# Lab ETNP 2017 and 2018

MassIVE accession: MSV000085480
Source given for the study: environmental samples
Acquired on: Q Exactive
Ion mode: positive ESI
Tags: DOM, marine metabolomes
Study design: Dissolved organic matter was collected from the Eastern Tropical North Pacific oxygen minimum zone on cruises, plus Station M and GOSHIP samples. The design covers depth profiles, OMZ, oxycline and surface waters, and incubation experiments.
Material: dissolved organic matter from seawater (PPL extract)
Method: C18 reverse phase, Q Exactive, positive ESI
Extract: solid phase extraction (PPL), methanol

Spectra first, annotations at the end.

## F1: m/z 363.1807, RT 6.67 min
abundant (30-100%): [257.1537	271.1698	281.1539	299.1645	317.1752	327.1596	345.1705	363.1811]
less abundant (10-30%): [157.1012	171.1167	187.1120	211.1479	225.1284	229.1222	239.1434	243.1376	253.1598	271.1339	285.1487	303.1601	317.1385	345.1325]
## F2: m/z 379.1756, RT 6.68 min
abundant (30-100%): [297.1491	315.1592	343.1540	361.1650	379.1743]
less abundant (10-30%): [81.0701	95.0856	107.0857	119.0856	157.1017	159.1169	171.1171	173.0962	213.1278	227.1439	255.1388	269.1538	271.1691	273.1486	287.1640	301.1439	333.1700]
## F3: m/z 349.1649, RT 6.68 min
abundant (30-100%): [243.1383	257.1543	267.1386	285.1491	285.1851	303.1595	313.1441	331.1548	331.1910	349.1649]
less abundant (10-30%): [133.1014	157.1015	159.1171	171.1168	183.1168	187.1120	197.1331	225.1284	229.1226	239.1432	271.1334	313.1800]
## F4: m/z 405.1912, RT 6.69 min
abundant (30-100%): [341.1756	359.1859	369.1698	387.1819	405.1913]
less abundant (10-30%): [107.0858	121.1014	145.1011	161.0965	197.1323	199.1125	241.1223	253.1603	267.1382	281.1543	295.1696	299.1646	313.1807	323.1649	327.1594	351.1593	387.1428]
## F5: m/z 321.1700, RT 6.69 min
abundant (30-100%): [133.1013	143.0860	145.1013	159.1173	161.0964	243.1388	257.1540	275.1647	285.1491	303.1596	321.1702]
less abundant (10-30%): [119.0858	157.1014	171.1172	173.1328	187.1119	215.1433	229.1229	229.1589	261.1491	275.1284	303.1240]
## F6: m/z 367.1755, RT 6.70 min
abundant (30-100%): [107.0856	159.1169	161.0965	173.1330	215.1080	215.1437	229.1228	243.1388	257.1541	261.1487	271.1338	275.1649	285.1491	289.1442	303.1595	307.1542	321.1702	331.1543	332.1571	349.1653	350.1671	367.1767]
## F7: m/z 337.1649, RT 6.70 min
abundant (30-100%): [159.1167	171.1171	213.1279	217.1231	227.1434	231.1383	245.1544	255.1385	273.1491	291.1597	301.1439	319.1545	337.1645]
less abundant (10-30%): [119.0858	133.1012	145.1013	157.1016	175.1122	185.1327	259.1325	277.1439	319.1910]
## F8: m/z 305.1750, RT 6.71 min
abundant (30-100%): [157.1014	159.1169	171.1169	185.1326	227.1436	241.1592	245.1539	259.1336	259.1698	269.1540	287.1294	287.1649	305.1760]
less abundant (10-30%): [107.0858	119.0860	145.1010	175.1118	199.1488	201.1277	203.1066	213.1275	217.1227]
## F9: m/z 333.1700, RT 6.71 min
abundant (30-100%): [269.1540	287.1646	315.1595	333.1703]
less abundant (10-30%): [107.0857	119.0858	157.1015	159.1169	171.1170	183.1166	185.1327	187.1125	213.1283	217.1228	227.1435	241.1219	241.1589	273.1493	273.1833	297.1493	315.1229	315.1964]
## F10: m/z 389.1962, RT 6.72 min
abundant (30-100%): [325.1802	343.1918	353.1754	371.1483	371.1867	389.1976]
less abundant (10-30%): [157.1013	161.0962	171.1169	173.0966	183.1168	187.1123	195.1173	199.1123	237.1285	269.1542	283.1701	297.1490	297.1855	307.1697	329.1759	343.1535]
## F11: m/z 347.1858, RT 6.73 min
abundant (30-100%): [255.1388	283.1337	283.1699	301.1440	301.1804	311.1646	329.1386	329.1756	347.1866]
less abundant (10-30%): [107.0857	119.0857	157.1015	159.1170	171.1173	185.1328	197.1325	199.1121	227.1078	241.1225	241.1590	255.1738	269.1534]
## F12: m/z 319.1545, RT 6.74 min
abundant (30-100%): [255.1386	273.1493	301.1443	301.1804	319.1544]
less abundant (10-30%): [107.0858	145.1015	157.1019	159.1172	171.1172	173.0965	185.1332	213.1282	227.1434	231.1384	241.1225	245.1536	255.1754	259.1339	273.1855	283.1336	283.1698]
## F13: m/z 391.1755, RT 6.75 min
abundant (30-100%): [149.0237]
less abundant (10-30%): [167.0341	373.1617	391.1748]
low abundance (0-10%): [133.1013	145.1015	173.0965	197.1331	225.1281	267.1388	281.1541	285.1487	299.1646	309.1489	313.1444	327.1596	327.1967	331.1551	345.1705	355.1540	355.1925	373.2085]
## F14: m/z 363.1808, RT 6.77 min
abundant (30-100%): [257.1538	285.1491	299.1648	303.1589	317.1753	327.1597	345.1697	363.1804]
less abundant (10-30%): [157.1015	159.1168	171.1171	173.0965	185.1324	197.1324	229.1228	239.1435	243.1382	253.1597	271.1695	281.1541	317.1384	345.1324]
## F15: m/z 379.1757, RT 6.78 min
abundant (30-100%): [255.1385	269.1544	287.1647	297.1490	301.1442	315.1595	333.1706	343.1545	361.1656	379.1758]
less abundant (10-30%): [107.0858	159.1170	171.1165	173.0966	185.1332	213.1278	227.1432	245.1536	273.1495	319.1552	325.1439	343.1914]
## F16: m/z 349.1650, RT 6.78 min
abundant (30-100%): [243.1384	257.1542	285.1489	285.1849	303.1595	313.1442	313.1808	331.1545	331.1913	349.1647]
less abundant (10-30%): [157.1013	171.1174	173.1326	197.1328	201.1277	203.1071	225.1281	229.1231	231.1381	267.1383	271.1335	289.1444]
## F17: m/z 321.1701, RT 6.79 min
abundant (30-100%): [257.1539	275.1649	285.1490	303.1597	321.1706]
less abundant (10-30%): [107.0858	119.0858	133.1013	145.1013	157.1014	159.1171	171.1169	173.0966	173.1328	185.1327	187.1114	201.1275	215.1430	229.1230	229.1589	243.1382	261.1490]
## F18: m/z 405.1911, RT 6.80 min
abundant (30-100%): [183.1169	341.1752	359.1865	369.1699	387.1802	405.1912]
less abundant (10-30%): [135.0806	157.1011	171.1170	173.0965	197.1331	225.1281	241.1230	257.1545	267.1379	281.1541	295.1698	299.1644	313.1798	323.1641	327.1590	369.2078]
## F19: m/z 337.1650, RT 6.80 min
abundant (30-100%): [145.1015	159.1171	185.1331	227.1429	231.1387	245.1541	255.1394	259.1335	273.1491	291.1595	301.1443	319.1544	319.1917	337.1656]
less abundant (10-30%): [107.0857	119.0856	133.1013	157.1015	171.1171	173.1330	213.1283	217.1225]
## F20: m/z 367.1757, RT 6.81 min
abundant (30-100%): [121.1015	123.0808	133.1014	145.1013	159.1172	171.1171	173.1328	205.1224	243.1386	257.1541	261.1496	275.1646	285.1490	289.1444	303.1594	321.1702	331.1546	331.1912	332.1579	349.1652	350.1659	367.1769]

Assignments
F1 (363.1807): Composition C20H27O6+; not identified further. Estimated probability 1.00.
Assigned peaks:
- 363.1811 C20H27O6+ (precursor)
- 345.1705 C20H25O5+ loss of H2O
- 327.1596 C20H23O4+ loss of 2 H2O
- 317.1752 C19H25O4+ loss of CH2O2
- 317.1385 C18H21O5+ loss of C2H6O
- 303.1601 C18H23O4+ loss of C2H4O2
- 299.1645 C19H23O3+ loss of CH2O2 + H2O
- 285.1487 C18H21O3+ loss of C2H6O3
- 281.1539 C19H21O2+ loss of CH6O4
- 271.1698 C18H23O2+ loss of C2H4O4
- 271.1339 C17H19O3+ loss of C3H8O3
- 257.1537 C17H21O2+ loss of C3H6O4
- 253.1598 C18H21O+ loss of C2H6O5
- 243.1376 C16H19O2+ loss of C4H8O4
- 239.1434 C17H19O+ loss of C3H8O5
- 229.1222 C15H17O2+ loss of C5H10O4
- 225.1284 C16H17O+ loss of C4H10O5
- 211.1479 C16H19+ loss of C4H8O6
- 187.1120 C13H15O+ loss of C7H12O5
- 171.1167 C13H15+ loss of C7H12O6
- 157.1012 C12H13+
F2 (379.1756): Composition C20H27O7+; not identified further.
Assigned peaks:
- 379.1743 C20H27O7+ (precursor)
- 361.1650 C20H25O6+ loss of H2O
- 343.1540 C20H23O5+ loss of 2 H2O
- 333.1700 C19H25O5+ loss of CH2O2
- 315.1592 C19H23O4+ loss of CH2O2 + H2O
- 301.1439 C18H21O4+ loss of C2H6O3
- 297.1491 C19H21O3+ loss of CH6O4
- 287.1640 C18H23O3+ loss of C2H4O4
- 273.1486 C17H21O3+ loss of C3H6O4
- 271.1691 C18H23O2+ loss of C2H4O5
- 269.1538 C18H21O2+ loss of C2H6O5
- 255.1388 C17H19O2+ loss of C3H8O5
- 227.1439 C16H19O+ loss of C4H8O6
- 213.1278 C15H17O+ loss of C5H10O6
- 173.0962 C12H13O+
- 171.1171 C13H15+
- 159.1169 C12H15+
- 157.1017 C12H13+
- 119.0856 C9H11+
- 107.0857 C8H11+
- 95.0856 C7H11+
- 81.0701 C6H9+
F3 (349.1649): Composition C19H25O6+; not identified further.
Assigned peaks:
- 349.1649 C19H25O6+ (precursor)
- 331.1548 C19H23O5+ loss of H2O
- 313.1441 C19H21O4+ loss of 2 H2O
- 303.1595 C18H23O4+ loss of CH2O2
- 285.1491 C18H21O3+ loss of CH2O2 + H2O
- 271.1334 C17H19O3+ loss of C2H6O3
- 267.1386 C18H19O2+ loss of CH6O4
- 257.1543 C17H21O2+ loss of C2H4O4
- 243.1383 C16H19O2+ loss of C3H6O4
- 239.1432 C17H19O+ loss of C2H6O5
- 229.1226 C15H17O2+ loss of C4H8O4
- 225.1284 C16H17O+ loss of C3H8O5
- 197.1331 C15H17+ loss of C4H8O6
- 187.1120 C13H15O+ loss of C6H10O5
- 183.1168 C14H15+ loss of C5H10O6
- 171.1168 C13H15+ loss of C6H10O6
- 159.1171 C12H15+ loss of C7H10O6
- 157.1015 C12H13+ loss of C7H12O6
- 133.1014 C10H13+
F4 (405.1912): Ion C22H29O7+, likely [M+H]+ of C22H28O7; structure open.
Assigned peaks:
- 405.1913 C22H29O7+ (precursor)
- 387.1819 C22H27O6+ loss of H2O
- 369.1698 C22H25O5+ loss of 2 H2O
- 359.1859 C21H27O5+ loss of CH2O2
- 351.1593 C22H23O4+ loss of 3 H2O
- 341.1756 C21H25O4+ loss of CH2O2 + H2O
- 327.1594 C20H23O4+ loss of C2H6O3
- 323.1649 C21H23O3+ loss of CH6O4
- 313.1807 C20H25O3+ loss of C2H4O4
- 299.1646 C19H23O3+ loss of C3H6O4
- 295.1696 C20H23O2+ loss of C2H6O5
- 281.1543 C19H21O2+ loss of C3H8O5
- 267.1382 C18H19O2+ loss of C4H10O5
- 241.1223 C16H17O2+ loss of C6H12O5
- 199.1125 C14H15O+
- 197.1323 C15H17+
- 161.0965 C11H13O+
- 145.1011 C11H13+
- 121.1014 C9H13+
- 107.0858 C8H11+
F5 (321.1700): Composition C18H25O5+; not identified further. Estimated probability 1.00.
Assigned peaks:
- 321.1702 C18H25O5+ (precursor)
- 303.1596 C18H23O4+ loss of H2O
- 285.1491 C18H21O3+ loss of 2 H2O
- 275.1647 C17H23O3+ loss of CH2O2
- 275.1284 C16H19O4+ loss of C2H6O
- 261.1491 C16H21O3+ loss of C2H4O2
- 257.1540 C17H21O2+ loss of CH2O2 + H2O
- 243.1388 C16H19O2+ loss of C2H6O3
- 229.1589 C16H21O+ loss of C2H4O4
- 229.1229 C15H17O2+ loss of C3H8O3
- 215.1433 C15H19O+ loss of C3H6O4
- 187.1119 C13H15O+ loss of C5H10O4
- 173.1328 C13H17+ loss of C5H8O5
- 171.1172 C13H15+ loss of C5H10O5
- 161.0964 C11H13O+ loss of C7H12O4
- 159.1173 C12H15+ loss of C6H10O5
- 157.1014 C12H13+ loss of C6H12O5
- 145.1013 C11H13+ loss of C7H12O5
- 143.0860 C11H11+ loss of C7H14O5
- 133.1013 C10H13+ loss of C8H12O5
- 119.0858 C9H11+
F6 (367.1755): Composition C19H27O7+; not identified further.
Assigned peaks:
- 367.1767 C19H27O7+ (precursor)
- 349.1653 C19H25O6+ loss of H2O
- 331.1543 C19H23O5+ loss of 2 H2O
- 321.1702 C18H25O5+ loss of CH2O2
- 307.1542 C17H23O5+ loss of C2H4O2
- 303.1595 C18H23O4+ loss of CH2O2 + H2O
- 289.1442 C17H21O4+ loss of C2H6O3
- 285.1491 C18H21O3+ loss of CH6O4
- 275.1649 C17H23O3+ loss of C2H4O4
- 271.1338 C17H19O3+ loss of C2H8O4
- 261.1487 C16H21O3+ loss of C3H6O4
- 257.1541 C17H21O2+ loss of C2H6O5
- 243.1388 C16H19O2+ loss of C3H8O5
- 229.1228 C15H17O2+ loss of C4H10O5
- 215.1437 C15H19O+ loss of C4H8O6
- 173.1330 C13H17+ loss of C6H10O7
- 161.0965 C11H13O+
- 159.1169 C12H15+
- 107.0856 C8H11+
F7 (337.1649): Ion C18H25O6+, likely [M+H]+ of C18H24O6; structure open. Estimated probability 0.98.
Assigned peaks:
- 337.1645 C18H25O6+ (precursor)
- 319.1545 C18H23O5+ loss of H2O
- 301.1439 C18H21O4+ loss of 2 H2O
- 291.1597 C17H23O4+ loss of CH2O2
- 277.1439 C16H21O4+ loss of C2H4O2
- 273.1491 C17H21O3+ loss of CH2O2 + H2O
- 259.1325 C16H19O3+ loss of C2H6O3
- 255.1385 C17H19O2+ loss of CH6O4
- 245.1544 C16H21O2+ loss of C2H4O4
- 231.1383 C15H19O2+ loss of C3H6O4
- 227.1434 C16H19O+ loss of C2H6O5
- 217.1231 C14H17O2+ loss of C4H8O4
- 213.1279 C15H17O+ loss of C3H8O5
- 185.1327 C14H17+ loss of C4H8O6
- 175.1122 C12H15O+ loss of C6H10O5
- 171.1171 C13H15+ loss of C5H10O6
- 159.1167 C12H15+ loss of C6H10O6
- 157.1016 C12H13+ loss of C6H12O6
- 145.1013 C11H13+ loss of C7H12O6
- 133.1012 C10H13+
- 119.0858 C9H11+
F8 (305.1750): Composition C18H25O4+; not identified further.
Assigned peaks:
- 305.1760 C18H25O4+ (precursor)
- 287.1649 C18H23O3+ loss of H2O
- 269.1540 C18H21O2+ loss of 2 H2O
- 259.1698 C17H23O2+ loss of CH2O2
- 259.1336 C16H19O3+ loss of C2H6O
- 245.1539 C16H21O2+ loss of C2H4O2
- 241.1592 C17H21O+ loss of CH2O2 + H2O
- 227.1436 C16H19O+ loss of C2H6O3
- 217.1227 C14H17O2+ loss of C4H8O2
- 213.1275 C15H17O+ loss of C3H8O3
- 203.1066 C13H15O2+ loss of C5H10O2
- 201.1277 C14H17O+ loss of C4H8O3
- 199.1488 C15H19+ loss of C3H6O4
- 185.1326 C14H17+ loss of C4H8O4
- 175.1118 C12H15O+ loss of C6H10O3
- 171.1169 C13H15+ loss of C5H10O4
- 159.1169 C12H15+ loss of C6H10O4
- 157.1014 C12H13+ loss of C6H12O4
- 145.1010 C11H13+ loss of C7H12O4
- 119.0860 C9H11+ loss of C9H14O4
- 107.0858 C8H11+ loss of C10H14O4
F9 (333.1700): Composition C19H25O5+; not identified further.
Assigned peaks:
- 333.1703 C19H25O5+ (precursor)
- 315.1595 C19H23O4+ loss of H2O
- 297.1493 C19H21O3+ loss of 2 H2O
- 287.1646 C18H23O3+ loss of CH2O2
- 273.1493 C17H21O3+ loss of C2H4O2
- 269.1540 C18H21O2+ loss of CH2O2 + H2O
- 241.1589 C17H21O+ loss of C2H4O4
- 241.1219 C16H17O2+ loss of C3H8O3
- 227.1435 C16H19O+ loss of C3H6O4
- 217.1228 C14H17O2+ loss of C5H8O3
- 213.1283 C15H17O+ loss of C4H8O4
- 187.1125 C13H15O+ loss of C6H10O4
- 185.1327 C14H17+ loss of C5H8O5
- 183.1166 C14H15+ loss of C5H10O5
- 171.1170 C13H15+ loss of C6H10O5
- 159.1169 C12H15+ loss of C7H10O5
- 157.1015 C12H13+ loss of C7H12O5
- 119.0858 C9H11+
- 107.0857 C8H11+
F10 (389.1962): Composition C22H29O6+; not identified further.
Assigned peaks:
- 389.1976 C22H29O6+ (precursor)
- 371.1867 C22H27O5+ loss of H2O
- 353.1754 C22H25O4+ loss of 2 H2O
- 343.1918 C21H27O4+ loss of CH2O2
- 343.1535 C20H23O5+ loss of C2H6O
- 329.1759 C20H25O4+ loss of C2H4O2
- 325.1802 C21H25O3+ loss of CH2O2 + H2O
- 307.1697 C21H23O2+ loss of CH6O4
- 297.1855 C20H25O2+ loss of C2H4O4
- 297.1490 C19H21O3+ loss of C3H8O3
- 283.1701 C19H23O2+ loss of C3H6O4
- 269.1542 C18H21O2+ loss of C4H8O4
- 237.1285 C17H17O+ loss of C5H12O5
- 199.1123 C14H15O+ loss of C8H14O5
- 195.1173 C15H15+ loss of C7H14O6
- 187.1123 C13H15O+
- 183.1168 C14H15+
- 173.0966 C12H13O+
- 171.1169 C13H15+
- 161.0962 C11H13O+
- 157.1013 C12H13+
F11 (347.1858): Composition C20H27O5+; not identified further.
Assigned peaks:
- 347.1866 C20H27O5+ (precursor)
- 329.1756 C20H25O4+ loss of H2O
- 311.1646 C20H23O3+ loss of 2 H2O
- 301.1804 C19H25O3+ loss of CH2O2
- 301.1440 C18H21O4+ loss of C2H6O
- 283.1699 C19H23O2+ loss of CH2O2 + H2O
- 283.1337 C18H19O3+ loss of C2H8O2
- 269.1534 C18H21O2+ loss of C2H6O3
- 255.1738 C18H23O+ loss of C2H4O4
- 255.1388 C17H19O2+ loss of C3H8O3
- 241.1590 C17H21O+ loss of C3H6O4
- 241.1225 C16H17O2+ loss of C4H10O3
- 227.1078 C15H15O2+ loss of C5H12O3
- 199.1121 C14H15O+ loss of C6H12O4
- 197.1325 C15H17+ loss of C5H10O5
- 185.1328 C14H17+ loss of C6H10O5
- 171.1173 C13H15+ loss of C7H12O5
- 159.1170 C12H15+ loss of C8H12O5
- 157.1015 C12H13+ loss of C8H14O5
- 119.0857 C9H11+
- 107.0857 C8H11+
F12 (319.1545): Composition C18H23O5+; not identified further. Estimated probability 1.00.
Assigned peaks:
- 319.1544 C18H23O5+ (precursor)
- 301.1443 C18H21O4+ loss of H2O
- 283.1336 C18H19O3+ loss of 2 H2O
- 273.1493 C17H21O3+ loss of CH2O2
- 259.1339 C16H19O3+ loss of C2H4O2
- 255.1386 C17H19O2+ loss of CH2O2 + H2O
- 245.1536 C16H21O2+ loss of C2H2O3
- 241.1225 C16H17O2+ loss of C2H6O3
- 231.1384 C15H19O2+ loss of C3H4O3
- 227.1434 C16H19O+ loss of C2H4O4
- 213.1282 C15H17O+ loss of C3H6O4
- 185.1332 C14H17+ loss of C4H6O5
- 173.0965 C12H13O+ loss of C6H10O4
- 171.1172 C13H15+ loss of C5H8O5
- 159.1172 C12H15+ loss of C6H8O5
- 157.1019 C12H13+ loss of C6H10O5
- 145.1015 C11H13+ loss of C7H10O5
- 107.0858 C8H11+
F13 (391.1755): Ion C21H27O7+, likely [M+H]+ of C21H26O7; structure open. Estimated probability 0.82.
Assigned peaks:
- 391.1748 C21H27O7+ (precursor)
- 355.1540 C21H23O5+ loss of 2 H2O
- 345.1705 C20H25O5+ loss of CH2O2
- 331.1551 C19H23O5+ loss of C2H4O2
- 327.1596 C20H23O4+ loss of CH2O2 + H2O
- 313.1444 C19H21O4+ loss of C2H6O3
- 309.1489 C20H21O3+ loss of CH6O4
- 299.1646 C19H23O3+ loss of C2H4O4
- 285.1487 C18H21O3+ loss of C3H6O4
- 281.1541 C19H21O2+ loss of C2H6O5
- 267.1388 C18H19O2+ loss of C3H8O5
- 225.1281 C16H17O+ loss of C5H10O6
- 167.0341 C8H7O4+
- 149.0237 C8H5O3+
- 133.1013 C10H13+
F14 (363.1808): Ion C20H27O6+, likely [M+H]+ of C20H26O6; structure open. Estimated probability 0.93.
Assigned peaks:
- 363.1804 C20H27O6+ (precursor)
- 345.1697 C20H25O5+ loss of H2O
- 327.1597 C20H23O4+ loss of 2 H2O
- 317.1753 C19H25O4+ loss of CH2O2
- 317.1384 C18H21O5+ loss of C2H6O
- 303.1589 C18H23O4+ loss of C2H4O2
- 299.1648 C19H23O3+ loss of CH2O2 + H2O
- 285.1491 C18H21O3+ loss of C2H6O3
- 281.1541 C19H21O2+ loss of CH6O4
- 271.1695 C18H23O2+ loss of C2H4O4
- 257.1538 C17H21O2+ loss of C3H6O4
- 253.1597 C18H21O+ loss of C2H6O5
- 243.1382 C16H19O2+ loss of C4H8O4
- 239.1435 C17H19O+ loss of C3H8O5
- 229.1228 C15H17O2+ loss of C5H10O4
- 197.1324 C15H17+ loss of C5H10O6
- 185.1324 C14H17+ loss of C6H10O6
- 173.0965 C12H13O+ loss of C8H14O5
- 171.1171 C13H15+ loss of C7H12O6
- 159.1168 C12H15+
- 157.1015 C12H13+
F15 (379.1757): Ion C20H27O7+, likely [M+H]+ of C20H26O7; structure open. Estimated probability 0.92.
Assigned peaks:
- 379.1758 C20H27O7+ (precursor)
- 361.1656 C20H25O6+ loss of H2O
- 343.1545 C20H23O5+ loss of 2 H2O
- 333.1706 C19H25O5+ loss of CH2O2
- 325.1439 C20H21O4+ loss of 3 H2O
- 319.1552 C18H23O5+ loss of C2H4O2
- 315.1595 C19H23O4+ loss of CH2O2 + H2O
- 301.1442 C18H21O4+ loss of C2H6O3
- 297.1490 C19H21O3+ loss of CH6O4
- 287.1647 C18H23O3+ loss of C2H4O4
- 273.1495 C17H21O3+ loss of C3H6O4
- 269.1544 C18H21O2+ loss of C2H6O5
- 255.1385 C17H19O2+ loss of C3H8O5
- 245.1536 C16H21O2+ loss of C4H6O5
- 227.1432 C16H19O+ loss of C4H8O6
- 213.1278 C15H17O+ loss of C5H10O6
- 185.1332 C14H17+ loss of C6H10O7
- 173.0966 C12H13O+
- 171.1165 C13H15+
- 159.1170 C12H15+
- 107.0858 C8H11+
F16 (349.1650): Composition C19H25O6+; not identified further. Estimated probability 1.00.
Assigned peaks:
- 349.1647 C19H25O6+ (precursor)
- 331.1545 C19H23O5+ loss of H2O
- 313.1442 C19H21O4+ loss of 2 H2O
- 303.1595 C18H23O4+ loss of CH2O2
- 289.1444 C17H21O4+ loss of C2H4O2
- 285.1489 C18H21O3+ loss of CH2O2 + H2O
- 271.1335 C17H19O3+ loss of C2H6O3
- 267.1383 C18H19O2+ loss of CH6O4
- 257.1542 C17H21O2+ loss of C2H4O4
- 243.1384 C16H19O2+ loss of C3H6O4
- 231.1381 C15H19O2+ loss of C4H6O4
- 229.1231 C15H17O2+ loss of C4H8O4
- 225.1281 C16H17O+ loss of C3H8O5
- 203.1071 C13H15O2+ loss of C6H10O4
- 201.1277 C14H17O+ loss of C5H8O5
- 197.1328 C15H17+ loss of C4H8O6
- 173.1326 C13H17+ loss of C6H8O6
- 171.1174 C13H15+ loss of C6H10O6
- 157.1013 C12H13+ loss of C7H12O6
F17 (321.1701): Composition C18H25O5+; not identified further. Estimated probability 1.00.
Assigned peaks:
- 321.1706 C18H25O5+ (precursor)
- 303.1597 C18H23O4+ loss of H2O
- 285.1490 C18H21O3+ loss of 2 H2O
- 275.1649 C17H23O3+ loss of CH2O2
- 261.1490 C16H21O3+ loss of C2H4O2
- 257.1539 C17H21O2+ loss of CH2O2 + H2O
- 243.1382 C16H19O2+ loss of C2H6O3
- 229.1589 C16H21O+ loss of C2H4O4
- 229.1230 C15H17O2+ loss of C3H8O3
- 215.1430 C15H19O+ loss of C3H6O4
- 201.1275 C14H17O+ loss of C4H8O4
- 187.1114 C13H15O+ loss of C5H10O4
- 185.1327 C14H17+ loss of C4H8O5
- 173.1328 C13H17+ loss of C5H8O5
- 173.0966 C12H13O+ loss of C6H12O4
- 171.1169 C13H15+ loss of C5H10O5
- 159.1171 C12H15+ loss of C6H10O5
- 157.1014 C12H13+ loss of C6H12O5
- 145.1013 C11H13+ loss of C7H12O5
- 133.1013 C10H13+ loss of C8H12O5
- 119.0858 C9H11+
- 107.0858 C8H11+
F18 (405.1911): Ion C22H29O7+, likely [M+H]+ of C22H28O7; structure open.
Assigned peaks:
- 405.1912 C22H29O7+ (precursor)
- 387.1802 C22H27O6+ loss of H2O
- 369.1699 C22H25O5+ loss of 2 H2O
- 359.1865 C21H27O5+ loss of CH2O2
- 341.1752 C21H25O4+ loss of CH2O2 + H2O
- 327.1590 C20H23O4+ loss of C2H6O3
- 323.1641 C21H23O3+ loss of CH6O4
- 313.1798 C20H25O3+ loss of C2H4O4
- 299.1644 C19H23O3+ loss of C3H6O4
- 295.1698 C20H23O2+ loss of C2H6O5
- 281.1541 C19H21O2+ loss of C3H8O5
- 267.1379 C18H19O2+ loss of C4H10O5
- 257.1545 C17H21O2+ loss of C5H8O5
- 241.1230 C16H17O2+ loss of C6H12O5
- 225.1281 C16H17O+ loss of C6H12O6
- 197.1331 C15H17+
- 183.1169 C14H15+
- 173.0965 C12H13O+
- 171.1170 C13H15+
- 157.1011 C12H13+
- 135.0806 C9H11O+
F19 (337.1650): Ion C18H25O6+, likely [M+H]+ of C18H24O6; structure open. Estimated probability 0.98.
Assigned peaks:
- 337.1656 C18H25O6+ (precursor)
- 319.1544 C18H23O5+ loss of H2O
- 301.1443 C18H21O4+ loss of 2 H2O
- 291.1595 C17H23O4+ loss of CH2O2
- 273.1491 C17H21O3+ loss of CH2O2 + H2O
- 259.1335 C16H19O3+ loss of C2H6O3
- 245.1541 C16H21O2+ loss of C2H4O4
- 231.1387 C15H19O2+ loss of C3H6O4
- 227.1429 C16H19O+ loss of C2H6O5
- 217.1225 C14H17O2+ loss of C4H8O4
- 213.1283 C15H17O+ loss of C3H8O5
- 185.1331 C14H17+ loss of C4H8O6
- 173.1330 C13H17+ loss of C5H8O6
- 171.1171 C13H15+ loss of C5H10O6
- 159.1171 C12H15+ loss of C6H10O6
- 157.1015 C12H13+ loss of C6H12O6
- 145.1015 C11H13+ loss of C7H12O6
- 133.1013 C10H13+
- 119.0856 C9H11+
- 107.0857 C8H11+
F20 (367.1757): Ion C19H27O7+, likely [M+H]+ of C19H26O7; structure open. Estimated probability 0.96.
Assigned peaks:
- 367.1769 C19H27O7+ (precursor)
- 349.1652 C19H25O6+ loss of H2O
- 331.1546 C19H23O5+ loss of 2 H2O
- 321.1702 C18H25O5+ loss of CH2O2
- 303.1594 C18H23O4+ loss of CH2O2 + H2O
- 289.1444 C17H21O4+ loss of C2H6O3
- 285.1490 C18H21O3+ loss of CH6O4
- 275.1646 C17H23O3+ loss of C2H4O4
- 261.1496 C16H21O3+ loss of C3H6O4
- 257.1541 C17H21O2+ loss of C2H6O5
- 243.1386 C16H19O2+ loss of C3H8O5
- 205.1224 C13H17O2+ loss of C6H10O5
- 173.1328 C13H17+ loss of C6H10O7
- 171.1171 C13H15+ loss of C6H12O7
- 159.1172 C12H15+
- 145.1013 C11H13+
- 133.1014 C10H13+
- 123.0808 C8H11O+
- 121.1015 C9H13+
